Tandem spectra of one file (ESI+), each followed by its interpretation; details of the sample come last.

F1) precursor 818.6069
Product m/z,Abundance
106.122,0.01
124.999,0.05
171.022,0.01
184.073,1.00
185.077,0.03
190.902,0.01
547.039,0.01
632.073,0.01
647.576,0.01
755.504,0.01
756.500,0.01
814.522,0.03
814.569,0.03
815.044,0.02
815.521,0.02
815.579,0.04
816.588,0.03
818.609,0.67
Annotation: ether phosphatidylcholine; PC O-40:7; C48H84NO7P; [M+H]+. Sum composition; the individual chains are not resolved. RT 698 s.
Assigned peaks: m/z 124.999 C2H6O4P+ | m/z 184.073 C5H15NO4P+ | m/z 818.609 C48H85NO7P+ precursor

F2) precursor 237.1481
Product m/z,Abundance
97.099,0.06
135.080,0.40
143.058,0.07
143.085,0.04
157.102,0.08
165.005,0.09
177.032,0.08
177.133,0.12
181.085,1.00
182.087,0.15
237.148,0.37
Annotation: Ion formula C14H21O3+; adduct and structure open. RT 317 s.
Assigned peaks: m/z 135.080 C9H11O+ | m/z 143.085 C11H11+ | m/z 157.102 C12H13+ | m/z 181.085 C10H13O3+ | m/z 237.148 C14H21O3+ precursor

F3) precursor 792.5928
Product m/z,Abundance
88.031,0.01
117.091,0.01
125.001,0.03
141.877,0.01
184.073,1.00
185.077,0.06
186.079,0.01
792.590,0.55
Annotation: [M+H]+ of PC O-38:6, C46H82NO7P (rule-based lipid annotation). Sum composition; the individual chains are not resolved. RT 673 s.
Assigned peaks: m/z 184.073 C5H15NO4P+ | m/z 792.590 C46H83NO7P+ precursor

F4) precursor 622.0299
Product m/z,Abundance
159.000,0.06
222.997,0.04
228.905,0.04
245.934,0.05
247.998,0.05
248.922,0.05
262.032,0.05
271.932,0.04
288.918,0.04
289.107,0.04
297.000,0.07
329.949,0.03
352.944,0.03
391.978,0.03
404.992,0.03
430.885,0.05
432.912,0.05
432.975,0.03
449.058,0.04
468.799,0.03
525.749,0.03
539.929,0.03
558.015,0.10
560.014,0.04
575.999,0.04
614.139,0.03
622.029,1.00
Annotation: Not annotated. RT 70 s.

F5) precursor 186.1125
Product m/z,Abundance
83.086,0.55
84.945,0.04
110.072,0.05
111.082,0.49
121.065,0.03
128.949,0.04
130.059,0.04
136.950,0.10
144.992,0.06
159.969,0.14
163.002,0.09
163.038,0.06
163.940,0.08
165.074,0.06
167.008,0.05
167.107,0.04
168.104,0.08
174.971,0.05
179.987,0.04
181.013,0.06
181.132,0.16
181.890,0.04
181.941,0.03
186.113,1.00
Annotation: Ion formula C9H16NO3+; adduct and structure open. RT 212 s.
Assigned peaks: m/z 83.086 C6H11+ | m/z 111.082 C7H11O+ | m/z 121.065 C8H9O+ | m/z 186.113 C9H16NO3+ precursor

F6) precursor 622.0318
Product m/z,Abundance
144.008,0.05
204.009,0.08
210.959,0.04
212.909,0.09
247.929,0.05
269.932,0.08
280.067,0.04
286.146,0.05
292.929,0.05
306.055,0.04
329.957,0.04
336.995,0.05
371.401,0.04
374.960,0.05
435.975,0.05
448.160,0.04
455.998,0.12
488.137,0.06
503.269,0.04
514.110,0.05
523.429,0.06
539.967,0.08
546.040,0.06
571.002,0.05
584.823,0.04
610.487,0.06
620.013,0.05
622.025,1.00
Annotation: Unknown. RT 201 s.

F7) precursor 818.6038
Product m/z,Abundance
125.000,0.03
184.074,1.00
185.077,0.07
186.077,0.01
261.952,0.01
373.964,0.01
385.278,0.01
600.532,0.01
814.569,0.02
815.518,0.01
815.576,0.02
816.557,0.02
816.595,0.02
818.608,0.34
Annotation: [M+H]+ of PC O-40:7, C48H84NO7P (rule-based lipid annotation). RT 691 s.
Assigned peaks: m/z 184.074 C5H15NO4P+ | m/z 818.608 C48H85NO7P+ precursor

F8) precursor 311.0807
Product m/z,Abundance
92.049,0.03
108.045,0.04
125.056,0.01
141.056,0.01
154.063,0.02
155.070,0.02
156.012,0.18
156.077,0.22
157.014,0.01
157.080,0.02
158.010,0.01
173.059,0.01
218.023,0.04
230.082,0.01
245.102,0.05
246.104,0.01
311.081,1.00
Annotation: C12H14N4O4S, seen as [M+H]+. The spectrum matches Sulfadimethoxine, n1c(OC)cc(NS(=O)(=O)c2ccc(N)cc2)nc1OC (MSI level 2). The isomer Sulfadoxine (COc1ncnc(NS(=O)(=O)c2ccc(N)cc2)c1OC) fits about as well. RT 283 s.
Assigned peaks: m/z 92.049 C6H6N+ | m/z 108.045 C6H6NO+ | m/z 154.063 C8H10O3+• | m/z 156.012 C6H6NO2S+ | m/z 156.077 C6H10N3O2+ | m/z 218.023 C6H8N3O4S+ | m/z 311.081 C12H15N4O4S+ precursor

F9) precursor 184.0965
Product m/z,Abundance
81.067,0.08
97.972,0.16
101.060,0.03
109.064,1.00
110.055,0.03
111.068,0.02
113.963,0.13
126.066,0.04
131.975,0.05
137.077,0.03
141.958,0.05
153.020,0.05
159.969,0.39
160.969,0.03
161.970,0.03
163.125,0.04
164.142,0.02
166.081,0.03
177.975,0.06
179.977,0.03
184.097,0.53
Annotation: Ion formula C9H14NO3+; adduct and structure open. Likely class: Carboxylic acids and derivatives. RT 207 s.
Assigned peaks: m/z 109.064 C7H9O+ | m/z 184.097 C9H14NO3+ precursor

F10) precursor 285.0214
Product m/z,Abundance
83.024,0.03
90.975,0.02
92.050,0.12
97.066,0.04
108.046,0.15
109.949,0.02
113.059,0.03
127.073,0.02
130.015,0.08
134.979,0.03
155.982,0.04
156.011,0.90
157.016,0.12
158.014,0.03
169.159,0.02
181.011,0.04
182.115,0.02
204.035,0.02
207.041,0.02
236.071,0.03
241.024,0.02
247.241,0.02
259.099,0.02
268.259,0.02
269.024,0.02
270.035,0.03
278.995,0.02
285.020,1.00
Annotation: [M+H]+ of C10H9ClN4O2S: Sulfachloropyridazine, Nc1ccc(S(=O)(=O)Nc2ccc(Cl)nn2)cc1, or an isomer much like it. Likely class: Benzene and substituted derivatives. RT 226 s.
Assigned peaks: m/z 92.050 C6H6N+ | m/z 97.066 C6H9O+ | m/z 108.046 C6H6NO+ | m/z 156.011 C6H6NO2S+ | m/z 285.020 C10H10ClN4O2S+ precursor
Chance of each structure for C10H9ClN4O2S [M+H]+: Sulfachloropyridazine, Nc1ccc(S(=O)(=O)Nc2ccc(Cl)nn2)cc1, p=0.43 | Sulfaclozine, Nc1ccc(S(=O)(=O)Nc2cncc(Cl)n2)cc1, p=0.04 | not listed, p=0.53

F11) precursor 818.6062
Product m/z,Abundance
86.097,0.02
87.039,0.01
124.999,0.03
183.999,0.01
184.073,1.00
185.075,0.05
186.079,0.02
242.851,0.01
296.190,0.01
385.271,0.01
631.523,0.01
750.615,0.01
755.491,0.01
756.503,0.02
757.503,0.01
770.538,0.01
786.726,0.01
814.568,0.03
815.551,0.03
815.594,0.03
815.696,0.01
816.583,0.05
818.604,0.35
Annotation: Lipid: PC O-40:7 (C48H84NO7P, [M+H]+). RT 703 s.
Assigned peaks: m/z 184.073 C5H15NO4P+ | m/z 818.604 C48H85NO7P+ precursor

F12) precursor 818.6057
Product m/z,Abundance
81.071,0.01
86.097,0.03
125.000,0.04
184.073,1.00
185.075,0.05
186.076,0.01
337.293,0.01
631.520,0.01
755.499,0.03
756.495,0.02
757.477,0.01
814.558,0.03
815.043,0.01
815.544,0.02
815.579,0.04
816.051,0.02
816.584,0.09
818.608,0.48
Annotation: ether phosphatidylcholine; PC O-40:7; C48H84NO7P; [M+H]+. Sum composition; the individual chains are not resolved. RT 699 s.
Assigned peaks: m/z 125.000 C2H6O4P+ | m/z 184.073 C5H15NO4P+ | m/z 818.608 C48H85NO7P+ precursor

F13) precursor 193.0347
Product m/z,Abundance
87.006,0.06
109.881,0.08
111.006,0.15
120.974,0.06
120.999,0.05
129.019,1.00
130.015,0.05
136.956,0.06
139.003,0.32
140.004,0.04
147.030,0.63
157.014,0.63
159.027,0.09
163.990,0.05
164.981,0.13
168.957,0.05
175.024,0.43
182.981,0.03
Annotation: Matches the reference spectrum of Citric acid. Formula C6H8O7, ion [M+H]+, structure O=C(O)CC(O)(CC(=O)O)C(=O)O. RT 27 s.
Assigned peaks: m/z 129.019 C5H5O4+ | m/z 147.030 C5H7O5+ | m/z 157.014 C6H5O5+ | m/z 175.024 C6H7O6+

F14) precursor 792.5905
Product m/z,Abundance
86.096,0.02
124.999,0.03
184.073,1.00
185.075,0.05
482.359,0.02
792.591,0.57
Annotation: [M+H]+ of PC O-38:6, C46H82NO7P (rule-based lipid annotation). Only the total of carbons and double bonds is known. RT 671 s.
Assigned peaks: m/z 184.073 C5H15NO4P+ | m/z 792.591 C46H83NO7P+ precursor

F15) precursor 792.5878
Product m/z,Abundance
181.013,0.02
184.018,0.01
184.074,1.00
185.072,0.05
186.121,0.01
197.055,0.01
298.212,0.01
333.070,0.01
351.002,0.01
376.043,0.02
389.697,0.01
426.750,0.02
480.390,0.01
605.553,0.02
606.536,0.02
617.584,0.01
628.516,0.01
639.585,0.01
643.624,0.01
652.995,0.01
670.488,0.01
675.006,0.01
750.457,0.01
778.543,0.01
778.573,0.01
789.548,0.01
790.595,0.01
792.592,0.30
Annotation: Level 3: PC O-38:6 | C46H82NO7P | [M+H]+. Only the total of carbons and double bonds is known. RT 661 s.
Assigned peaks: m/z 184.074 C5H15NO4P+ | m/z 792.592 C46H83NO7P+ precursor

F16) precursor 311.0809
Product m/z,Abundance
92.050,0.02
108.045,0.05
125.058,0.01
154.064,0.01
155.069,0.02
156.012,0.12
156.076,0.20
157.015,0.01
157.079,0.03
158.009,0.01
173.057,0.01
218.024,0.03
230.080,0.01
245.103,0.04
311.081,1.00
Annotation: [M+H]+, C12H14N4O4S, c1(S(=O)(=O)Nc2cc(OC)nc(OC)n2)ccc(N)cc1, Sulfadimethoxine [level 2] Alternative with the same formula: Sulfadoxine (COc1ncnc(NS(=O)(=O)c2ccc(N)cc2)c1OC). RT 285 s.
Assigned peaks: m/z 92.050 C6H6N+ | m/z 108.045 C6H6NO+ | m/z 156.012 C6H6NO2S+ | m/z 156.076 C6H10N3O2+ | m/z 173.057 C6H9N2O4+ | m/z 218.024 C6H8N3O4S+ | m/z 245.103 C12H13N4O2+ | m/z 311.081 C12H15N4O4S+ precursor

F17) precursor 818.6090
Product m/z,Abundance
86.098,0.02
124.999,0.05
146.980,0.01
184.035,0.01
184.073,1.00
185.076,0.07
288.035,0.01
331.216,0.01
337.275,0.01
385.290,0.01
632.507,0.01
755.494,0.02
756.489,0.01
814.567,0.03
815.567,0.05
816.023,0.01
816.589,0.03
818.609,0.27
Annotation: ether phosphatidylcholine; PC O-40:7; C48H84NO7P; [M+H]+. Sum composition; the individual chains are not resolved. RT 695 s.
Assigned peaks: m/z 124.999 C2H6O4P+ | m/z 184.073 C5H15NO4P+ | m/z 818.609 C48H85NO7P+ precursor

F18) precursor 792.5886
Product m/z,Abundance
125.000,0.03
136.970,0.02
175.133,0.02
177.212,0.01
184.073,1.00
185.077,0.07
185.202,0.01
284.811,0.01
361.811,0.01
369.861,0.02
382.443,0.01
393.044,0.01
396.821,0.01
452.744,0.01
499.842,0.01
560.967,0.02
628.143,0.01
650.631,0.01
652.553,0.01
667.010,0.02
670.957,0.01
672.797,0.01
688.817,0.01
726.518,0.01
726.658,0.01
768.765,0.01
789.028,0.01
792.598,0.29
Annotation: ether phosphatidylcholine; PC O-38:6; C46H82NO7P; [M+H]+. RT 664 s.
Assigned peaks: m/z 184.073 C5H15NO4P+ | m/z 792.598 C46H83NO7P+ precursor

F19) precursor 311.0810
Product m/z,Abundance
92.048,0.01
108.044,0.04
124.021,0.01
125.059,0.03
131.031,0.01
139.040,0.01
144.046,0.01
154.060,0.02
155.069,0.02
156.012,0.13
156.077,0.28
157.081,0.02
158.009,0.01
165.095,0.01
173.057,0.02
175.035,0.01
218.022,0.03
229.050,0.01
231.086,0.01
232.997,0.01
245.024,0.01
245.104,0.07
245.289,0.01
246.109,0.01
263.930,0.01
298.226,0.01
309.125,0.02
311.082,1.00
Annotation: Level 3: C12H14N4O4S | [M+H]+ | Sulfadimethoxine or isomer | COc1cc(NS(=O)(=O)c2ccc(N)cc2)nc(OC)n1 The isomer Sulfadoxine (COc1ncnc(NS(=O)(=O)c2ccc(N)cc2)c1OC) fits about as well. Compound class: Benzenoids > Benzene and substituted derivatives. RT 282 s.
Assigned peaks: m/z 108.044 C6H6NO+ | m/z 154.060 C6H8N3O2+ | m/z 156.012 C6H6NO2S+ | m/z 156.077 C6H10N3O2+ | m/z 173.057 C6H9N2O4+ | m/z 218.022 C6H8N3O4S+ | m/z 245.104 C12H13N4O2+ | m/z 311.082 C12H15N4O4S+ precursor

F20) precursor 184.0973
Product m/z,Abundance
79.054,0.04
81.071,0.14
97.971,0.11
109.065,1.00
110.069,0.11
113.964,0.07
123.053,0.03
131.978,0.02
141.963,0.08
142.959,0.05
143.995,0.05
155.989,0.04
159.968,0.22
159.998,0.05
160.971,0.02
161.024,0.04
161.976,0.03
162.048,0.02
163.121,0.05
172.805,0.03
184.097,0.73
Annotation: Ion formula C9H14NO3+; adduct and structure open. Likely class: Carboxylic acids and derivatives. RT 205 s.
Assigned peaks: m/z 81.071 C6H9+ | m/z 109.065 C7H9O+ | m/z 184.097 C9H14NO3+ precursor

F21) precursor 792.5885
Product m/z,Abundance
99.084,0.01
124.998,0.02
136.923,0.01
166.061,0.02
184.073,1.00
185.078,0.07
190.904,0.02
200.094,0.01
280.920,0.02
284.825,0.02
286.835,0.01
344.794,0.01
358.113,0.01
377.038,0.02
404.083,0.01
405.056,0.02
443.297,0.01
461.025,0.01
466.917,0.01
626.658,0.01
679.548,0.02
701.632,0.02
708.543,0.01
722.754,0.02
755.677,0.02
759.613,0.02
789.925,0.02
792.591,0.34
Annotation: Lipid: PC O-38:6 (C46H82NO7P, [M+H]+). RT 663 s.
Assigned peaks: m/z 184.073 C5H15NO4P+ | m/z 792.591 C46H83NO7P+ precursor

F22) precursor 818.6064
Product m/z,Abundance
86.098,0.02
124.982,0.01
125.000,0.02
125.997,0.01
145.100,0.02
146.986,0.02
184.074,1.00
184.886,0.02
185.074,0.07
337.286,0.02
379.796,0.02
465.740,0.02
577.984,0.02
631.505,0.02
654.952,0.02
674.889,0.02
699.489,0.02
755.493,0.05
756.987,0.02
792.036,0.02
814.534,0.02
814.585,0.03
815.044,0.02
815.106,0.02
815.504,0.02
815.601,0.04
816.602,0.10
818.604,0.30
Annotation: Level 3: PC O-40:7 | C48H84NO7P | [M+H]+. Sum composition; the individual chains are not resolved. RT 682 s.
Assigned peaks: m/z 184.074 C5H15NO4P+

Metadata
Source: Mus musculus
Mass spectrometer: maXis
Treatment: saline, Streptococcus
Material: urine
Dataset: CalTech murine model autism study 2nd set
